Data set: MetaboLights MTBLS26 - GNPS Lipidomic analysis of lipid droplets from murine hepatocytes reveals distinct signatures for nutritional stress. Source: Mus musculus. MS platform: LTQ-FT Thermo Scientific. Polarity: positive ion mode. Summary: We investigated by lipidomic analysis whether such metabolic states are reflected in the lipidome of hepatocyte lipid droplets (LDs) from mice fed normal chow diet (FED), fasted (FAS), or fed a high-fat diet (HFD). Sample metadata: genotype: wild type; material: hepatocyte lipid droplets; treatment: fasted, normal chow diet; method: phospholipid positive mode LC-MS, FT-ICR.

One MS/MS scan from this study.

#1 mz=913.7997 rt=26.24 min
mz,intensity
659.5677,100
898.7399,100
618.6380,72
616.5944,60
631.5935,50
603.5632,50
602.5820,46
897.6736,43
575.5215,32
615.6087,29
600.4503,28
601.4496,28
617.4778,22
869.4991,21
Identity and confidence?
The ion is C57H105N2O6+. Another ion of the same compound would help confirm this. Confidence 0.92.
Assigned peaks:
- 575.5215: C34H71O6+
- 601.4496: C37H61O6+
- 602.5820: C40H76NO2+
- 603.5632: C35H75N2O5+
- 617.4778: C38H65O6+
- 631.5935: C37H79N2O5+
- 659.5677: C41H75N2O4+
